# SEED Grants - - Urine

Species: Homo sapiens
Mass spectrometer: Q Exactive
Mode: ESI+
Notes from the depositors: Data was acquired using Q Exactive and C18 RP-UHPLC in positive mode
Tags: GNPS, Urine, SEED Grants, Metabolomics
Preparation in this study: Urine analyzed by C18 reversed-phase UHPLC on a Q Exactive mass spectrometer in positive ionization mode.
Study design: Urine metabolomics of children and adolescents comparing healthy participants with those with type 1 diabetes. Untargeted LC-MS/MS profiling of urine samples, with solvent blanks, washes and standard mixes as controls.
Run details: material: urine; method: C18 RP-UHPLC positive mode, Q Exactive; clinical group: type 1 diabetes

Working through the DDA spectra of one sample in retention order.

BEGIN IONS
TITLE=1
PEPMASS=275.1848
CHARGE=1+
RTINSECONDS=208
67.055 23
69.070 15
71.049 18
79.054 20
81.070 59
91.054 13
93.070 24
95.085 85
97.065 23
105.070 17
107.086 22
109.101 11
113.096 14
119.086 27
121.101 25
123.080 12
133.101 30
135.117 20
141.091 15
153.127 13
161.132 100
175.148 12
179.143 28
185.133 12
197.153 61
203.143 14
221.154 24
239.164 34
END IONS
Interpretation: Ion C14H27O5+, likely [M+H]+ of C14H26O5; structure open.
Peak formulas, by exact mass: m/z 67.055 C5H7+; m/z 69.070 C5H9+; m/z 71.049 C4H7O+; m/z 79.054 C6H7+; m/z 81.070 C6H9+; m/z 91.054 C7H7+; m/z 93.070 C7H9+; m/z 95.085 C7H11+; m/z 97.065 C6H9O+; m/z 105.070 C8H9+; m/z 107.086 C8H11+; m/z 109.101 C8H13+; m/z 113.096 C7H13O+; m/z 119.086 C9H11+; m/z 121.101 C9H13+; m/z 123.080 C8H11O+; m/z 133.101 C10H13+; m/z 135.117 C10H15+; m/z 141.091 C8H13O2+; m/z 153.127 C10H17O+; m/z 161.132 C12H17+; m/z 175.148 C13H19+; m/z 179.143 C12H19O+ (loss of C2H8O4); m/z 185.133 C14H17+ (loss of H10O5); m/z 197.153 C12H21O2+ (loss of C2H6O3); m/z 203.143 C14H19O+ (loss of H8O4); m/z 221.154 C14H21O2+ (loss of 3 H2O); m/z 239.164 C14H23O3+ (loss of 2 H2O)

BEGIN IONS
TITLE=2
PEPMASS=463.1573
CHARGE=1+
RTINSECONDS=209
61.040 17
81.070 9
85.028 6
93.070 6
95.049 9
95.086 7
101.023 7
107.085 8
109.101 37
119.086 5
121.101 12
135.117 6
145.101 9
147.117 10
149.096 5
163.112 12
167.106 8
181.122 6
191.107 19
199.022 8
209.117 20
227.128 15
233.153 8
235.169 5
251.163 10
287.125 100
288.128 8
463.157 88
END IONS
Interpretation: Ion C21H28NaO10+, likely [M+Na]+ of C21H28O10; structure open.
Peak formulas, by exact mass: m/z 81.070 C6H9+; m/z 85.028 C4H5O2+; m/z 93.070 C7H9+; m/z 95.049 C6H7O+; m/z 95.086 C7H11+; m/z 101.023 C4H5O3+; m/z 107.085 C8H11+; m/z 109.101 C8H13+; m/z 119.086 C9H11+; m/z 121.101 C9H13+; m/z 135.117 C10H15+; m/z 145.101 C11H13+; m/z 147.117 C11H15+; m/z 149.096 C10H13O+; m/z 163.112 C11H15O+; m/z 167.106 C10H15O2+; m/z 181.122 C11H17O2+; m/z 191.107 C12H15O2+; m/z 199.022 C6H8NaO6+; m/z 209.117 C12H17O3+; m/z 227.128 C12H19O4+; m/z 233.153 C15H21O2+; m/z 235.169 C15H23O2+; m/z 251.163 C15H23O3+; m/z 287.125 C15H20NaO4+; m/z 463.157 C21H28NaO10+ (precursor)

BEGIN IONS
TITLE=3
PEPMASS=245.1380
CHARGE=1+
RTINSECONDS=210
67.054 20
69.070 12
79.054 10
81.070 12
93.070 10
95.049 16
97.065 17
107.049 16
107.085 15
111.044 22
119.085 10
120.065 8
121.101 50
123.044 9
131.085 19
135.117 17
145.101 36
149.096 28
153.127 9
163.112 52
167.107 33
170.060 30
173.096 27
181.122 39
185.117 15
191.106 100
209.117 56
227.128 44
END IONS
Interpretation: Ion C12H21O5+, likely [M+H]+ of C12H20O5; structure open.
Peak formulas, by exact mass: m/z 67.054 C5H7+; m/z 69.070 C5H9+; m/z 79.054 C6H7+; m/z 81.070 C6H9+; m/z 93.070 C7H9+; m/z 95.049 C6H7O+; m/z 97.065 C6H9O+; m/z 107.049 C7H7O+; m/z 107.085 C8H11+; m/z 111.044 C6H7O2+; m/z 119.085 C9H11+; m/z 121.101 C9H13+; m/z 123.044 C7H7O2+; m/z 131.085 C10H11+; m/z 135.117 C10H15+; m/z 145.101 C11H13+; m/z 149.096 C10H13O+ (loss of C2H8O4); m/z 153.127 C10H17O+ (loss of C2H4O4); m/z 163.112 C11H15O+ (loss of CH6O4); m/z 167.107 C10H15O2+ (loss of C2H6O3); m/z 173.096 C12H13O+ (loss of H8O4); m/z 181.122 C11H17O2+ (loss of CH2O2 + H2O); m/z 185.117 C10H17O3+ (loss of C2H4O2); m/z 191.106 C12H15O2+ (loss of 3 H2O); m/z 209.117 C12H17O3+ (loss of 2 H2O); m/z 227.128 C12H19O4+ (loss of H2O)

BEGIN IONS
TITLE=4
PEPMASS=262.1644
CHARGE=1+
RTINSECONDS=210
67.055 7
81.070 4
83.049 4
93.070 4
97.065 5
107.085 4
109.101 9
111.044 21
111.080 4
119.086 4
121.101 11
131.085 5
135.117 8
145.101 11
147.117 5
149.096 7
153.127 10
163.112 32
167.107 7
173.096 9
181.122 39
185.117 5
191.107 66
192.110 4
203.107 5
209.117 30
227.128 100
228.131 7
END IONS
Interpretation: Ion C12H24NO5+, likely [M+NH4]+ of C12H20O5; structure open.
Peak formulas, by exact mass: m/z 67.055 C5H7+; m/z 81.070 C6H9+; m/z 93.070 C7H9+; m/z 97.065 C6H9O+; m/z 109.101 C8H13+; m/z 111.044 C6H7O2+; m/z 119.086 C9H11+; m/z 121.101 C9H13+; m/z 131.085 C10H11+; m/z 135.117 C10H15+; m/z 145.101 C11H13+; m/z 147.117 C11H15+; m/z 149.096 C10H13O+; m/z 153.127 C10H17O+; m/z 163.112 C11H15O+ (loss of CH9NO4); m/z 167.107 C10H15O2+ (loss of C2H9NO3); m/z 173.096 C12H13O+ (loss of H11NO4); m/z 181.122 C11H17O2+ (loss of CH7NO3); m/z 185.117 C10H17O3+ (loss of C2H7NO2); m/z 191.107 C12H15O2+ (loss of H9NO3); m/z 209.117 C12H17O3+ (loss of 2 H2O + NH3); m/z 227.128 C12H19O4+ (loss of H2O + NH3)
Ranked candidates for C12H20O5 [M+NH4]+: 4-Oxododecanedioic acid, O=C(O)CCCCCCCC(=O)CCC(=O)O, p=0.30; 6-Oxododecanedioic acid, O=C(O)CCCCCC(=O)CCCCC(=O)O, p=0.04; something else, p=0.66

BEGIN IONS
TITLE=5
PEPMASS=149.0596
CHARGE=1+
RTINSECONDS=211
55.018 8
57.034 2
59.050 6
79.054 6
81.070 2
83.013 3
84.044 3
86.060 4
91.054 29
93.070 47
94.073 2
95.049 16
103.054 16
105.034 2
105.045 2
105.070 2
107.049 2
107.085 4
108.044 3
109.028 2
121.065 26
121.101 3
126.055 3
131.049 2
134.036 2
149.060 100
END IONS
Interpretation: Ion formula C9H9O2+; adduct and structure open.
Peak formulas, by exact mass: m/z 55.018 C3H3O+ (loss of C6H6O); m/z 57.034 C3H5O+ (loss of C6H4O); m/z 79.054 C6H7+ (loss of C3H2O2); m/z 83.013 C4H3O2+ (loss of C5H6); m/z 91.054 C7H7+ (loss of C2H2O2); m/z 93.070 C7H9+ (loss of C2O2); m/z 95.049 C6H7O+ (loss of C3H2O); m/z 103.054 C8H7+ (loss of CH2O2); m/z 105.034 C7H5O+ (loss of C2H4O); m/z 107.049 C7H7O+ (loss of C2H2O); m/z 109.028 C6H5O2+ (loss of C3H4); m/z 121.065 C8H9O+ (loss of CO); m/z 131.049 C9H7O+ (loss of H2O); m/z 149.060 C9H9O2+ (precursor)

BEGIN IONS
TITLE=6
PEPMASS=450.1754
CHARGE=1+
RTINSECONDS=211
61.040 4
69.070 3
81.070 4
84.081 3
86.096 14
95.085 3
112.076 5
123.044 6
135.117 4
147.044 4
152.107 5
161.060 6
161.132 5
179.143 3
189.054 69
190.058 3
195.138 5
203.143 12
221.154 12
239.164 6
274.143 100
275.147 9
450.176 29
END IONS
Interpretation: Ion C22H28NO9+, likely [M+H]+ of C22H27NO9; structure open.
Peak formulas, by exact mass: m/z 86.096 C5H12N+; m/z 112.076 C6H10NO+; m/z 123.044 C7H7O2+; m/z 147.044 C9H7O2+; m/z 152.107 C9H14NO+; m/z 161.060 C10H9O2+; m/z 161.132 C12H17+; m/z 189.054 C11H9O3+; m/z 195.138 C12H19O2+; m/z 203.143 C14H19O+; m/z 221.154 C14H21O2+; m/z 239.164 C14H23O3+; m/z 274.143 C16H20NO3+; m/z 450.176 C22H28NO9+ (precursor)
Ranked candidates for C22H27NO9 [M+H]+: O=C(O)C1OC(Oc2cc(C=CC=CC(=O)N3CCCCC3)ccc2O)C(O)C(O)C1O, p=0.19; O=C(O)C1OC(Oc2ccc(C=CC=CC(=O)N3CCCCC3)cc2O)C(O)C(O)C1O (in silico), p=0.07; something else, p=0.74

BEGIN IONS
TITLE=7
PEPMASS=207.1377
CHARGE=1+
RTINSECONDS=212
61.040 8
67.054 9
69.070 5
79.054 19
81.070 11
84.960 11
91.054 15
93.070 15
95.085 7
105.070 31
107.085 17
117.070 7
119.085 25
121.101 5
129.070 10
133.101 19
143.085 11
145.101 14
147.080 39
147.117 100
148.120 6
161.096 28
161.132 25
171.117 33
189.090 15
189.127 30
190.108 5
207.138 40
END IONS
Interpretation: Ion formula C13H19O2+; adduct and structure open.
Peak formulas, by exact mass: m/z 67.054 C5H7+; m/z 69.070 C5H9+; m/z 79.054 C6H7+; m/z 81.070 C6H9+; m/z 91.054 C7H7+; m/z 93.070 C7H9+; m/z 95.085 C7H11+; m/z 105.070 C8H9+; m/z 107.085 C8H11+; m/z 117.070 C9H9+ (loss of C4H10O2); m/z 119.085 C9H11+ (loss of C4H8O2); m/z 121.101 C9H13+ (loss of C4H6O2); m/z 129.070 C10H9+ (loss of C3H10O2); m/z 133.101 C10H13+ (loss of C3H6O2); m/z 143.085 C11H11+ (loss of C2H8O2); m/z 145.101 C11H13+ (loss of C2H6O2); m/z 147.080 C10H11O+ (loss of C3H8O); m/z 147.117 C11H15+ (loss of C2H4O2); m/z 161.096 C11H13O+ (loss of C2H6O); m/z 161.132 C12H17+ (loss of CH2O2); m/z 171.117 C13H15+ (loss of 2 H2O); m/z 189.127 C13H17O+ (loss of H2O); m/z 207.138 C13H19O2+ (precursor)

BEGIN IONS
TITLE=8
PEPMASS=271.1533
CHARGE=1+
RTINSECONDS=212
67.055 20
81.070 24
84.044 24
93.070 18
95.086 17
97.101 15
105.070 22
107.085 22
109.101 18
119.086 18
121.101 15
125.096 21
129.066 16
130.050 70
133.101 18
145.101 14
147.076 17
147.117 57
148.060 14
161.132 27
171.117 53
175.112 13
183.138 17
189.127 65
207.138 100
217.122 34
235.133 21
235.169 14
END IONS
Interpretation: Ion formula C14H23O5+; adduct and structure open. This ion alone may not settle the call.
Peak formulas, by exact mass: m/z 67.055 C5H7+; m/z 81.070 C6H9+; m/z 93.070 C7H9+; m/z 95.086 C7H11+; m/z 97.101 C7H13+; m/z 105.070 C8H9+; m/z 107.085 C8H11+; m/z 109.101 C8H13+; m/z 119.086 C9H11+; m/z 121.101 C9H13+; m/z 125.096 C8H13O+; m/z 133.101 C10H13+; m/z 145.101 C11H13+; m/z 147.117 C11H15+; m/z 161.132 C12H17+; m/z 171.117 C13H15+; m/z 175.112 C12H15O+ (loss of C2H8O4); m/z 183.138 C11H19O2+ (loss of C3H4O3); m/z 189.127 C13H17O+ (loss of CH6O4); m/z 207.138 C13H19O2+ (loss of CH2O2 + H2O); m/z 217.122 C14H17O2+ (loss of 3 H2O); m/z 235.133 C14H19O3+ (loss of 2 H2O)

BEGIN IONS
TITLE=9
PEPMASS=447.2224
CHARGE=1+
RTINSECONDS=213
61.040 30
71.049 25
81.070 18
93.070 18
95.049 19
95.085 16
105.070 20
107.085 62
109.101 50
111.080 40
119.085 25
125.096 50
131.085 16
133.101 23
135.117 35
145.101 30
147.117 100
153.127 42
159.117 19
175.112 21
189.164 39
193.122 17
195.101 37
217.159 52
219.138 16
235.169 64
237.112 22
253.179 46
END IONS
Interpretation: Ion formula C21H35O10+; adduct and structure open.
Peak formulas, by exact mass: m/z 71.049 C4H7O+; m/z 81.070 C6H9+; m/z 93.070 C7H9+; m/z 95.049 C6H7O+; m/z 95.085 C7H11+; m/z 105.070 C8H9+; m/z 107.085 C8H11+; m/z 109.101 C8H13+; m/z 111.080 C7H11O+; m/z 119.085 C9H11+; m/z 125.096 C8H13O+; m/z 131.085 C10H11+; m/z 133.101 C10H13+; m/z 135.117 C10H15+; m/z 145.101 C11H13+; m/z 147.117 C11H15+; m/z 153.127 C10H17O+; m/z 159.117 C12H15+; m/z 175.112 C12H15O+; m/z 189.164 C14H21+; m/z 193.122 C12H17O2+; m/z 195.101 C11H15O3+; m/z 217.159 C15H21O+; m/z 219.138 C14H19O2+; m/z 235.169 C15H23O2+; m/z 237.112 C13H17O4+; m/z 253.179 C15H25O3+

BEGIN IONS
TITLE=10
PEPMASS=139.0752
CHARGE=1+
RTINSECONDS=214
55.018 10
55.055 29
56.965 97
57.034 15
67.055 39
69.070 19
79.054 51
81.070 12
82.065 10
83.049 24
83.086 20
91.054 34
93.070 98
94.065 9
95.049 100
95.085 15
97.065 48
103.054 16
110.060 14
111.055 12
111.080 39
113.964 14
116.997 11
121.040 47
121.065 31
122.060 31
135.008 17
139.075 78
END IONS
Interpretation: Ion formula C8H11O2+; adduct and structure open.
Peak formulas, by exact mass: m/z 55.018 C3H3O+ (loss of C5H8O); m/z 55.055 C4H7+ (loss of C4H4O2); m/z 57.034 C3H5O+ (loss of C5H6O); m/z 67.055 C5H7+ (loss of C3H4O2); m/z 69.070 C5H9+ (loss of C3H2O2); m/z 79.054 C6H7+ (loss of C2H4O2); m/z 81.070 C6H9+ (loss of C2H2O2); m/z 83.049 C5H7O+ (loss of C3H4O); m/z 83.086 C6H11+ (loss of C2O2); m/z 91.054 C7H7+ (loss of CH4O2); m/z 93.070 C7H9+ (loss of CH2O2); m/z 95.049 C6H7O+ (loss of C2H4O); m/z 95.085 C7H11+ (loss of CO2); m/z 97.065 C6H9O+ (loss of C2H2O); m/z 103.054 C8H7+ (loss of 2 H2O); m/z 111.080 C7H11O+ (loss of CO); m/z 121.065 C8H9O+ (loss of H2O); m/z 139.075 C8H11O2+ (precursor)

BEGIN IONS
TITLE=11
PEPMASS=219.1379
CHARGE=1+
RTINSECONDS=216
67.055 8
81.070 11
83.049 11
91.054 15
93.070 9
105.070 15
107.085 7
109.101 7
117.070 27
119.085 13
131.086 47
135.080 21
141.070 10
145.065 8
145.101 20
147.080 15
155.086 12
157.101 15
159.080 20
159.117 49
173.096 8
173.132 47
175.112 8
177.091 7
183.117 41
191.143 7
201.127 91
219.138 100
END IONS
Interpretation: Ion formula C14H19O2+; adduct and structure open. Co-elutes with 9, which gives this ion as a fragment: possibly formed in the source.
Peak formulas, by exact mass: m/z 67.055 C5H7+; m/z 81.070 C6H9+; m/z 83.049 C5H7O+; m/z 91.054 C7H7+; m/z 93.070 C7H9+; m/z 105.070 C8H9+; m/z 107.085 C8H11+; m/z 109.101 C8H13+; m/z 117.070 C9H9+; m/z 119.085 C9H11+; m/z 131.086 C10H11+ (loss of C4H8O2); m/z 135.080 C9H11O+ (loss of C5H8O); m/z 141.070 C11H9+ (loss of C3H10O2); m/z 145.065 C10H9O+ (loss of C4H10O); m/z 145.101 C11H13+ (loss of C3H6O2); m/z 147.080 C10H11O+ (loss of C4H8O); m/z 155.086 C12H11+ (loss of C2H8O2); m/z 157.101 C12H13+ (loss of C2H6O2); m/z 159.080 C11H11O+ (loss of C3H8O); m/z 159.117 C12H15+ (loss of C2H4O2); m/z 173.096 C12H13O+ (loss of C2H6O); m/z 173.132 C13H17+ (loss of CH2O2); m/z 175.112 C12H15O+ (loss of C2H4O); m/z 177.091 C11H13O2+ (loss of C3H6); m/z 183.117 C14H15+ (loss of 2 H2O); m/z 191.143 C13H19O+ (loss of CO); m/z 201.127 C14H17O+ (loss of H2O); m/z 219.138 C14H19O2+ (precursor)

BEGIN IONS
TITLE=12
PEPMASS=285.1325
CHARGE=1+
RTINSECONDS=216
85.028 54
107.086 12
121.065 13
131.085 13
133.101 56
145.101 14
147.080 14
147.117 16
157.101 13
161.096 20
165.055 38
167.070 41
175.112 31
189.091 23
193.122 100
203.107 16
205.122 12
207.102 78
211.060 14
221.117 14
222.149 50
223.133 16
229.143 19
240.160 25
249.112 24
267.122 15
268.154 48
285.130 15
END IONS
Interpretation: Ion C14H21O6+, likely [M+H]+ of C14H20O6; structure open.
Peak formulas, by exact mass: m/z 85.028 C4H5O2+; m/z 107.086 C8H11+; m/z 121.065 C8H9O+; m/z 131.085 C10H11+; m/z 133.101 C10H13+; m/z 145.101 C11H13+; m/z 147.080 C10H11O+; m/z 147.117 C11H15+; m/z 157.101 C12H13+; m/z 161.096 C11H13O+; m/z 165.055 C9H9O3+; m/z 167.070 C9H11O3+; m/z 175.112 C12H15O+; m/z 189.091 C12H13O2+ (loss of C2H8O4); m/z 193.122 C12H17O2+ (loss of C2H4O4); m/z 203.107 C13H15O2+ (loss of CH6O4); m/z 205.122 C13H17O2+ (loss of CH4O4); m/z 207.102 C12H15O3+ (loss of C2H6O3); m/z 211.060 C10H11O5+ (loss of C4H10O); m/z 221.117 C13H17O3+ (loss of CH2O2 + H2O); m/z 223.133 C13H19O3+ (loss of CH2O3); m/z 229.143 C12H21O4+ (loss of C2O2); m/z 249.112 C14H17O4+ (loss of 2 H2O); m/z 267.122 C14H19O5+ (loss of H2O); m/z 285.130 C14H21O6+ (precursor)

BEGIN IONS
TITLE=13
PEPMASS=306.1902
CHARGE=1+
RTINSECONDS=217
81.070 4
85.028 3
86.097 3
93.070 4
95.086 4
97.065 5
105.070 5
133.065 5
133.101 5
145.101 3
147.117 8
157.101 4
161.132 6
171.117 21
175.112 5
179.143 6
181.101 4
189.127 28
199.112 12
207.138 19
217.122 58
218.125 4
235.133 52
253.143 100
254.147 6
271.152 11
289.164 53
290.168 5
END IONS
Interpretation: Ion C14H28NO6+, likely [M+NH4]+ of C14H24O6; structure open.
Peak formulas, by exact mass: m/z 81.070 C6H9+; m/z 95.086 C7H11+; m/z 97.065 C6H9O+; m/z 105.070 C8H9+; m/z 133.065 C9H9O+; m/z 133.101 C10H13+; m/z 147.117 C11H15+; m/z 161.132 C12H17+; m/z 171.117 C13H15+; m/z 175.112 C12H15O+; m/z 179.143 C12H19O+; m/z 189.127 C13H17O+; m/z 207.138 C13H19O2+ (loss of CH9NO4); m/z 217.122 C14H17O2+ (loss of H11NO4); m/z 235.133 C14H19O3+ (loss of H9NO3); m/z 253.143 C14H21O4+ (loss of 2 H2O + NH3); m/z 289.164 C14H25O6+ (loss of NH3)
Ranked candidates for C14H24O6 [M+NH4]+: 3,10-dihydroxy-4,9-dimethyldodec-6-enedioic acid, CC(CC=CCC(C)C(O)CC(=O)O)C(O)CC(=O)O, p=0.35; something else, p=0.65

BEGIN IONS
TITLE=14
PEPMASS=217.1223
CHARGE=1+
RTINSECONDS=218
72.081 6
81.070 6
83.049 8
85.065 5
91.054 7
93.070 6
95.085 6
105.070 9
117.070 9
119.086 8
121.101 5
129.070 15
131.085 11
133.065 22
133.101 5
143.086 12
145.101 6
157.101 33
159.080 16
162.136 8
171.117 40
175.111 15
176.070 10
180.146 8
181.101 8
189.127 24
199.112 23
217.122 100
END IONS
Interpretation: Ion formula C14H17O2+; adduct and structure open. May be an in-source fragment of 13.
Peak formulas, by exact mass: m/z 81.070 C6H9+; m/z 83.049 C5H7O+; m/z 85.065 C5H9O+; m/z 91.054 C7H7+; m/z 93.070 C7H9+; m/z 95.085 C7H11+; m/z 105.070 C8H9+; m/z 117.070 C9H9+; m/z 119.086 C9H11+ (loss of C5H6O2); m/z 121.101 C9H13+ (loss of C5H4O2); m/z 129.070 C10H9+ (loss of C4H8O2); m/z 131.085 C10H11+ (loss of C4H6O2); m/z 133.065 C9H9O+ (loss of C5H8O); m/z 133.101 C10H13+ (loss of C4H4O2); m/z 143.086 C11H11+ (loss of C3H6O2); m/z 145.101 C11H13+ (loss of C3H4O2); m/z 157.101 C12H13+ (loss of C2H4O2); m/z 159.080 C11H11O+ (loss of C3H6O); m/z 171.117 C13H15+ (loss of CH2O2); m/z 175.111 C12H15O+ (loss of C2H2O); m/z 181.101 C14H13+ (loss of 2 H2O); m/z 189.127 C13H17O+ (loss of CO); m/z 199.112 C14H15O+ (loss of H2O); m/z 217.122 C14H17O2+ (precursor)

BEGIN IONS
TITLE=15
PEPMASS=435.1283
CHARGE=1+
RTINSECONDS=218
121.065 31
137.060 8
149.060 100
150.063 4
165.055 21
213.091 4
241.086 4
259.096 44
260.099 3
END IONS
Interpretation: Ion C21H23O10+, likely [M+H]+ of C21H22O10; structure open.
Peak formulas, by exact mass: m/z 121.065 C8H9O+; m/z 137.060 C8H9O2+; m/z 149.060 C9H9O2+; m/z 165.055 C9H9O3+; m/z 213.091 C14H13O2+; m/z 241.086 C15H13O3+; m/z 259.096 C15H15O4+
Ranked candidates for C21H22O10 [M+H]+: CC(C(=O)c1ccc(OC2OC(C(=O)O)C(O)C(O)C2O)cc1O)c1ccc(O)cc1, p=0.23; something else, p=0.77

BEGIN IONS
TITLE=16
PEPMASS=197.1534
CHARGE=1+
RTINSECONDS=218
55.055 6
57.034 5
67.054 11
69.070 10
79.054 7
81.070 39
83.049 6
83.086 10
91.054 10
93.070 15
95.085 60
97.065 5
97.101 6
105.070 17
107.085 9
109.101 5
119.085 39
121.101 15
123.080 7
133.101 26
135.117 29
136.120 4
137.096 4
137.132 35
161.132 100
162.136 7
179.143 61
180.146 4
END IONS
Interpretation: Level 3: related to the [M+H-H2O]+ ion of 10-Hydroxydecanoic acid, O=C(O)CCCCCCCCCO, with +C2H2 (+26.0157 Da). That gives C12H21O2+. Suggests C2H2 more (two carbons and a double bond). The link is tentative.
Peak formulas, by exact mass: m/z 55.055 C4H7+; m/z 57.034 C3H5O+; m/z 67.054 C5H7+; m/z 69.070 C5H9+; m/z 79.054 C6H7+; m/z 81.070 C6H9+; m/z 83.049 C5H7O+; m/z 83.086 C6H11+; m/z 91.054 C7H7+; m/z 93.070 C7H9+; m/z 95.085 C7H11+; m/z 97.065 C6H9O+; m/z 97.101 C7H13+; m/z 105.070 C8H9+ (loss of C4H12O2); m/z 107.085 C8H11+ (loss of C4H10O2); m/z 109.101 C8H13+ (loss of C4H8O2); m/z 119.085 C9H11+ (loss of C3H10O2); m/z 121.101 C9H13+ (loss of C3H8O2); m/z 123.080 C8H11O+ (loss of C4H10O); m/z 133.101 C10H13+ (loss of C2H8O2); m/z 135.117 C10H15+ (loss of C2H6O2); m/z 137.096 C9H13O+ (loss of C3H8O); m/z 137.132 C10H17+ (loss of C2H4O2); m/z 161.132 C12H17+ (loss of 2 H2O); m/z 179.143 C12H19O+ (loss of H2O)

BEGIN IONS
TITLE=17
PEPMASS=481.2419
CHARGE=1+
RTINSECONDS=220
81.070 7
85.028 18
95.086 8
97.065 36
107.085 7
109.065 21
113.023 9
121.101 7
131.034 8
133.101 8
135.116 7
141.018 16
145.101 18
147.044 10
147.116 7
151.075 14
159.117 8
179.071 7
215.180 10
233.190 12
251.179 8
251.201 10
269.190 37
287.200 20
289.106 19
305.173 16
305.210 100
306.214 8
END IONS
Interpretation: Ion C25H37O9+, likely [M+H]+ of C25H36O9; structure open.
Peak formulas, by exact mass: m/z 81.070 C6H9+; m/z 85.028 C4H5O2+; m/z 95.086 C7H11+; m/z 97.065 C6H9O+; m/z 107.085 C8H11+; m/z 109.065 C7H9O+; m/z 113.023 C5H5O3+; m/z 121.101 C9H13+; m/z 131.034 C5H7O4+; m/z 133.101 C10H13+; m/z 135.116 C10H15+; m/z 141.018 C6H5O4+; m/z 145.101 C11H13+; m/z 147.044 C9H7O2+; m/z 147.116 C11H15+; m/z 151.075 C9H11O2+; m/z 159.117 C12H15+; m/z 179.071 C10H11O3+; m/z 215.180 C16H23+; m/z 233.190 C16H25O+; m/z 251.179 C19H23+; m/z 251.201 C16H27O2+; m/z 269.190 C19H25O+; m/z 287.200 C19H27O2+; m/z 289.106 C16H17O5+; m/z 305.210 C19H29O3+

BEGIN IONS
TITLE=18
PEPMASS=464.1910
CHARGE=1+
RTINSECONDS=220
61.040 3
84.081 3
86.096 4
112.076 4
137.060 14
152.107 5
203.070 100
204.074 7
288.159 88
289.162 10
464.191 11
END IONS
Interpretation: Ion C23H30NO9+, likely [M+H]+ of C23H29NO9; structure open. Likely class: Organooxygen compounds.
Peak formulas, by exact mass: m/z 86.096 C5H12N+; m/z 112.076 C6H10NO+; m/z 137.060 C8H9O2+; m/z 152.107 C9H14NO+; m/z 203.070 C12H11O3+; m/z 288.159 C17H22NO3+; m/z 464.191 C23H30NO9+ (precursor)
Ranked candidates for C23H29NO9 [M+H]+: COc1cc(C=CC=CC(=O)N2CCCCC2)ccc1OC1OC(C(=O)O)C(O)C(O)C1O (in silico), p=0.21; COc1ccc(C=CC=CC(=O)N2CCCCC2)cc1OC1OC(C(=O)O)C(O)C(O)C1O (in silico), p=0.03; something else, p=0.76

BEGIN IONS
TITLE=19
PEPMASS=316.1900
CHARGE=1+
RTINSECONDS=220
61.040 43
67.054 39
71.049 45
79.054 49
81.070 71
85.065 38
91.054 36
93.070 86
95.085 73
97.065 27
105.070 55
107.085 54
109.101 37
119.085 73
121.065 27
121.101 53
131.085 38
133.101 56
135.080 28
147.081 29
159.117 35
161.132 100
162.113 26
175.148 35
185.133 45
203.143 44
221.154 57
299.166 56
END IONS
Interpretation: Level 4: C19H25NO3 | [M+H]+.
Peak formulas, by exact mass: m/z 67.054 C5H7+; m/z 71.049 C4H7O+; m/z 79.054 C6H7+; m/z 81.070 C6H9+; m/z 85.065 C5H9O+; m/z 91.054 C7H7+; m/z 93.070 C7H9+; m/z 95.085 C7H11+; m/z 97.065 C6H9O+; m/z 105.070 C8H9+; m/z 107.085 C8H11+; m/z 109.101 C8H13+; m/z 119.085 C9H11+; m/z 121.065 C8H9O+; m/z 121.101 C9H13+; m/z 131.085 C10H11+; m/z 133.101 C10H13+; m/z 135.080 C9H11O+; m/z 147.081 C10H11O+; m/z 159.117 C12H15+; m/z 161.132 C12H17+; m/z 162.113 C7H16NO3+; m/z 175.148 C13H19+; m/z 185.133 C14H17+; m/z 203.143 C14H19O+; m/z 221.154 C14H21O2+ (loss of C5H5NO)

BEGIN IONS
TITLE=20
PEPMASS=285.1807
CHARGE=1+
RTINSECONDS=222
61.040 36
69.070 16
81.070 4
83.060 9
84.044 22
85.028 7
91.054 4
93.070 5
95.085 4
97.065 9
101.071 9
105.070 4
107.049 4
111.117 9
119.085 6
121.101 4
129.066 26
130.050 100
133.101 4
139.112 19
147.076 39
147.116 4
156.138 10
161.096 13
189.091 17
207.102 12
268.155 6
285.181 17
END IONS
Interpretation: Ion formula C14H25N2O4+; adduct and structure open.
Peak formulas, by exact mass: m/z 69.070 C5H9+; m/z 81.070 C6H9+; m/z 83.060 C4H7N2+; m/z 84.044 C4H6NO+; m/z 85.028 C4H5O2+; m/z 91.054 C7H7+; m/z 93.070 C7H9+; m/z 95.085 C7H11+; m/z 97.065 C6H9O+; m/z 101.071 C4H9N2O+; m/z 111.117 C8H15+; m/z 119.085 C9H11+; m/z 121.101 C9H13+; m/z 129.066 C5H9N2O2+; m/z 130.050 C5H8NO3+; m/z 133.101 C10H13+; m/z 139.112 C9H15O+; m/z 147.076 C5H11N2O3+; m/z 156.138 C9H18NO+; m/z 161.096 C11H13O+; m/z 189.091 C12H13O2+ (loss of C2H12N2O2); m/z 207.102 C12H15O3+ (loss of C2H10N2O); m/z 268.155 C14H22NO4+ (loss of NH3); m/z 285.181 C14H25N2O4+ (precursor)

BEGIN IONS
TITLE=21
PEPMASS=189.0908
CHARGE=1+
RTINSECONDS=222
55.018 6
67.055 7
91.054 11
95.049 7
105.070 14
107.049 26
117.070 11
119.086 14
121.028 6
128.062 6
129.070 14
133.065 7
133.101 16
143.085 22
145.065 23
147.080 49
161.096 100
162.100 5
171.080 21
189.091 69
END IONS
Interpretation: Ion formula C12H13O2+; adduct and structure open. Co-elutes with 20, which gives this ion as a fragment: possibly formed in the source.
Peak formulas, by exact mass: m/z 55.018 C3H3O+; m/z 67.055 C5H7+; m/z 91.054 C7H7+ (loss of C5H6O2); m/z 95.049 C6H7O+ (loss of C6H6O); m/z 105.070 C8H9+ (loss of C4H4O2); m/z 107.049 C7H7O+ (loss of C5H6O); m/z 117.070 C9H9+ (loss of C3H4O2); m/z 119.086 C9H11+ (loss of C3H2O2); m/z 121.028 C7H5O2+ (loss of C5H8); m/z 129.070 C10H9+ (loss of C2H4O2); m/z 133.065 C9H9O+ (loss of C3H4O); m/z 133.101 C10H13+ (loss of C2O2); m/z 143.085 C11H11+ (loss of CH2O2); m/z 145.065 C10H9O+ (loss of C2H4O); m/z 147.080 C10H11O+ (loss of C2H2O); m/z 161.096 C11H13O+ (loss of CO); m/z 171.080 C12H11O+ (loss of H2O); m/z 189.091 C12H13O2+ (precursor)

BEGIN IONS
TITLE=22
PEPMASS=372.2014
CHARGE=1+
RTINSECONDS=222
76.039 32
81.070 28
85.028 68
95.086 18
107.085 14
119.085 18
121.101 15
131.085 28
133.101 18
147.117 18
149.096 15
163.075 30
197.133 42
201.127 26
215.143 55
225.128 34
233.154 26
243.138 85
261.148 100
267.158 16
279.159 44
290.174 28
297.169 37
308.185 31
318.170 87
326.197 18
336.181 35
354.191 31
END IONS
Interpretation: Ion C18H30NO7+, likely [M+H]+ of C18H29NO7; structure open.
Peak formulas, by exact mass: m/z 76.039 C2H6NO2+; m/z 81.070 C6H9+; m/z 85.028 C4H5O2+; m/z 95.086 C7H11+; m/z 107.085 C8H11+; m/z 119.085 C9H11+; m/z 121.101 C9H13+; m/z 131.085 C10H11+; m/z 133.101 C10H13+; m/z 147.117 C11H15+; m/z 149.096 C10H13O+; m/z 163.075 C10H11O2+; m/z 197.133 C15H17+; m/z 201.127 C14H17O+; m/z 215.143 C15H19O+; m/z 225.128 C16H17O+; m/z 233.154 C15H21O2+; m/z 243.138 C16H19O2+; m/z 261.148 C16H21O3+; m/z 267.158 C15H23O4+; m/z 279.159 C16H23O4+ (loss of C2H7NO3); m/z 290.174 C17H24NO3+ (loss of CH6O4); m/z 297.169 C16H25O5+ (loss of C2H5NO2); m/z 308.185 C17H26NO4+ (loss of CH2O2 + H2O); m/z 318.170 C18H24NO4+ (loss of 3 H2O); m/z 326.197 C17H28NO5+ (loss of CH2O2); m/z 336.181 C18H26NO5+ (loss of 2 H2O); m/z 354.191 C18H28NO6+ (loss of H2O)
